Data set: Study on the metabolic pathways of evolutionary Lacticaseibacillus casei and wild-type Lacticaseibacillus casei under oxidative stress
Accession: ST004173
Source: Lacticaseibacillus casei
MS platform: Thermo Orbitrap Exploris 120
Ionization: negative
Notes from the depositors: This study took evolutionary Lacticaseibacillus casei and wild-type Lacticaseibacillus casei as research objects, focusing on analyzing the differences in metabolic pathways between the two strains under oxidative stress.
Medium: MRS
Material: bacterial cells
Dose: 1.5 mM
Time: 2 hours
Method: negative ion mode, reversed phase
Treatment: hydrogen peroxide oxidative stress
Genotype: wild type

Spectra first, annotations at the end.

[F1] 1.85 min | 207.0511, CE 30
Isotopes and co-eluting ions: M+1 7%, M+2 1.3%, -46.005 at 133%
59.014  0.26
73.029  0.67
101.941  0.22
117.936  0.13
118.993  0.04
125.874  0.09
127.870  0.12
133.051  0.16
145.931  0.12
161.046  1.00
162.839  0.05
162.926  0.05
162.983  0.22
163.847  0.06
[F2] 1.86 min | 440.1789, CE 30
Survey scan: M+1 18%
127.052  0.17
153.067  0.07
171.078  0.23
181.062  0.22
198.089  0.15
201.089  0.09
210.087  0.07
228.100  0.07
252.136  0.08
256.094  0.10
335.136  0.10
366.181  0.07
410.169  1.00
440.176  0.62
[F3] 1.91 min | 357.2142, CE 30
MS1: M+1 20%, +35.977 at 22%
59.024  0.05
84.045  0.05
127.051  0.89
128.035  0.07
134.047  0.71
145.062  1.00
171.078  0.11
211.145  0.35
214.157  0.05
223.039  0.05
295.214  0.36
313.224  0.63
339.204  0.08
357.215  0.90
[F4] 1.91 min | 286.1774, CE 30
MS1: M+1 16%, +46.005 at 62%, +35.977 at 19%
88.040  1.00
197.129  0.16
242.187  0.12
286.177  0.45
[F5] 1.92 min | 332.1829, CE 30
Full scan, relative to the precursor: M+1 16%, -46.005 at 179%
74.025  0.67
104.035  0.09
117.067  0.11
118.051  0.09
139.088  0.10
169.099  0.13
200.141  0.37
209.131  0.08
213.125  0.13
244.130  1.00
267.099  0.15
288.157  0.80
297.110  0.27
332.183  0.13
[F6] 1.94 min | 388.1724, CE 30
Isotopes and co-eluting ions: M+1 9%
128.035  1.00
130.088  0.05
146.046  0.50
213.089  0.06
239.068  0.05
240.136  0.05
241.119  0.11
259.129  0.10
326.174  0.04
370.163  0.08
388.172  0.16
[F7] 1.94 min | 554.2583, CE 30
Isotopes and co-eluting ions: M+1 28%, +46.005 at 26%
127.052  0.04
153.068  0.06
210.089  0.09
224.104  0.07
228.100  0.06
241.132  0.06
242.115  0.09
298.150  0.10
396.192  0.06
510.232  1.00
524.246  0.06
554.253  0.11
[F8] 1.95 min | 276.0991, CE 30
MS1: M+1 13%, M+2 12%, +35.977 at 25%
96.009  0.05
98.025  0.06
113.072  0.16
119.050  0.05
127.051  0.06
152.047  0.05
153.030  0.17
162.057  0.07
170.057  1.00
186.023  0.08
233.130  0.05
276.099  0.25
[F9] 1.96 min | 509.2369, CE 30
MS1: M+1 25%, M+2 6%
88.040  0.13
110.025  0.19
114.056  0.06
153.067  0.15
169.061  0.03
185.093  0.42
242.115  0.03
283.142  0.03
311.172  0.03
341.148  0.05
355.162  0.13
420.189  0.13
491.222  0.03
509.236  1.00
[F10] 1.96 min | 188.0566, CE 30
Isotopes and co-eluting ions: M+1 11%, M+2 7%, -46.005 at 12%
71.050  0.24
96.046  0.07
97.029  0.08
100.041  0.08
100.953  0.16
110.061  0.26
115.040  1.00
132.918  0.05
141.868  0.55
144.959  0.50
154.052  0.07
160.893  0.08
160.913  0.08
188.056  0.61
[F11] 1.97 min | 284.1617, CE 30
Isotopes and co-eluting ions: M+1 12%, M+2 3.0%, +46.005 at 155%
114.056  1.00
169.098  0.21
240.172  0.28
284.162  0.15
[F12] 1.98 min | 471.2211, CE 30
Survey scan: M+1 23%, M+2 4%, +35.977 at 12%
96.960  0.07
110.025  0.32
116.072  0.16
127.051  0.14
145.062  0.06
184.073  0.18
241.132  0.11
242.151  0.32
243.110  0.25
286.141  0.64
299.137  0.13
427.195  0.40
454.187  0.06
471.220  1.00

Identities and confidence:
F1 (207.0511): The ion is C7H11O7-.
Assigned peaks: m/z 161.046 C6H9O5-; m/z 133.051 C5H9O4-; m/z 73.029 C3H5O2-; m/z 59.014 C2H3O2-
F2 (440.1789): C18H26N5O8-; most likely C18H27N5O8 as [M-H]-. No structure assigned. Class: Polypeptides. Estimated probability 0.99.
Ranked candidates for C18H27N5O8 [M-H]-: CC(NC(=O)C1CCC(=O)N1)C(=O)NCC(=O)N1CCCC1C(=O)NC(CO)C(=O)O (in silico) (15%); CC(NC(=O)C1CCC(=O)N1)C(=O)N1CCCC1C(=O)NCC(=O)NC(CO)C(=O)O (in silico) (7%); something else (78%)
Assigned peaks: m/z 440.176 precursor; m/z 410.169 C17H24N5O7-; m/z 335.136 C15H19N4O5-; m/z 256.094 C10H14N3O5-; m/z 252.136 C12H18N3O3-; m/z 228.100 C9H14N3O4-; m/z 198.089 C8H12N3O3-; m/z 181.062 C8H9N2O3-; m/z 171.078 C7H11N2O3-; m/z 153.067 C7H9N2O2-; m/z 127.052 C5H7N2O2-
F3 (357.2142): The ion is C16H29N4O5-. Class: Polypeptides.
Assigned peaks: m/z 357.215 precursor; m/z 339.204 C16H27N4O4-; m/z 313.224 C15H29N4O3-; m/z 295.214 C15H27N4O2-; m/z 214.157 C10H20N3O2-; m/z 211.145 C11H19N2O2-; m/z 171.078 C7H11N2O3-; m/z 145.062 C5H9N2O3-; m/z 128.035 C5H6NO3-; m/z 127.051 C5H7N2O2-; m/z 84.045 C4H6NO-
F4 (286.1774): The ion is C13H24N3O4-. Class: Polypeptides. Estimated probability 1.00.
Assigned peaks: m/z 286.177 precursor; m/z 242.187 C12H24N3O2-; m/z 197.129 C10H17N2O2-; m/z 88.040 C3H6NO2-
F5 (332.1829): The ion is C14H26N3O6-. Class: Polypeptides. Estimated probability 1.00.
Assigned peaks: m/z 332.183 precursor; m/z 288.157 C12H22N3O5-; m/z 244.130 C10H18N3O4-; m/z 213.125 C10H17N2O3-; m/z 200.141 C9H18N3O2-; m/z 169.099 C8H13N2O2-; m/z 139.088 C7H11N2O-; m/z 118.051 C4H8NO3-; m/z 117.067 C4H9N2O2-; m/z 104.035 C3H6NO3-; m/z 74.025 C2H4NO2-
F6 (388.1724): C16H26N3O8-; most likely C16H27N3O8 as [M-H]-. No structure assigned. Estimated probability 1.00.
Assigned peaks: m/z 388.172 precursor; m/z 370.163 C16H24N3O7-; m/z 259.129 C11H19N2O5-; m/z 241.119 C11H17N2O4-; m/z 240.136 C11H18N3O3-; m/z 239.068 C10H11N2O5-; m/z 213.089 C9H13N2O4-; m/z 146.046 C5H8NO4-; m/z 130.088 C6H12NO2-; m/z 128.035 C5H6NO3-
F7 (554.2583): C23H36N7O9-; most likely C23H37N7O9 as [M-H]-. No structure assigned. Class: Polypeptides. Estimated probability 0.96.
Assigned peaks: m/z 554.253 precursor; m/z 510.232 C21H32N7O8-; m/z 298.150 C11H24NO8-; m/z 242.115 C10H16N3O4-; m/z 224.104 C10H14N3O3-; m/z 153.068 C7H9N2O2-; m/z 127.052 C5H7N2O2-
F8 (276.0991): C13H14N3O4-; most likely C13H15N3O4 as [M-H]-. No structure assigned. Class: Carboxylic acids and derivatives. Estimated probability 0.88.
Ranked candidates for C13H15N3O4 [M-H]-: NC(=O)CC1NC(=O)C(Cc2ccc(O)cc2)NC1=O (in silico) (18%); O=C1CNC(=O)C(Cc2ccc(O)cc2)NC(=O)CN1 (in silico) (3%); something else (79%)
Assigned peaks: m/z 276.099 precursor; m/z 170.057 C6H8N3O3-; m/z 162.057 C9H8NO2-; m/z 153.030 C6H5N2O3-; m/z 152.047 C6H6N3O2-; m/z 127.051 C5H7N2O2-; m/z 119.050 C8H7O-; m/z 113.072 C5H9N2O-; m/z 98.025 C4H4NO2-; m/z 96.009 C4H2NO2-
F9 (509.2369): The ion is C22H33N6O8-.
Assigned peaks: m/z 509.236 precursor; m/z 420.189 C19H26N5O6-; m/z 355.162 C15H23N4O6-; m/z 341.148 C14H21N4O6-; m/z 311.172 C14H23N4O4-; m/z 283.142 C12H19N4O4-; m/z 242.115 C10H16N3O4-; m/z 185.093 C8H13N2O3-; m/z 169.061 C7H9N2O3-; m/z 153.067 C7H9N2O2-; m/z 114.056 C5H8NO2-; m/z 110.025 C5H4NO2-; m/z 88.040 C3H6NO2-
F10 (188.0566): The ion is C7H10NO5-. Class: Carboxylic acids and derivatives.
Assigned peaks: m/z 188.056 precursor; m/z 115.040 C5H7O3-; m/z 110.061 C6H8NO-; m/z 100.041 C4H6NO2-; m/z 97.029 C5H5O2-; m/z 96.046 C5H6NO-; m/z 71.050 C4H7O-
F11 (284.1617): The ion is C13H22N3O4-. Estimated probability 1.00.
Assigned peaks: m/z 284.162 precursor; m/z 240.172 C12H22N3O2-; m/z 169.098 C8H13N2O2-; m/z 114.056 C5H8NO2-
F12 (471.2211): C19H31N6O8-; most likely C19H32N6O8 as [M-H]-. No structure assigned. Estimated probability 0.97.
Ranked candidates for C19H32N6O8 [M-H]-: CC(C)C(NC(=O)CNC(=O)C1CC(O)CN1C(=O)CNC(=O)C(N)CCC(N)=O)C(=O)O (in silico) (14%); something else (86%)
Assigned peaks: m/z 471.220 precursor; m/z 427.195 C17H27N6O7-; m/z 299.137 C12H19N4O5-; m/z 286.141 C12H20N3O5-; m/z 243.110 C9H15N4O4-; m/z 242.151 C11H20N3O3-; m/z 241.132 C12H19NO4-•; m/z 184.073 C7H10N3O3-; m/z 145.062 C5H9N2O3-; m/z 127.051 C5H7N2O2-; m/z 116.072 C5H10NO2-; m/z 110.025 C5H4NO2-
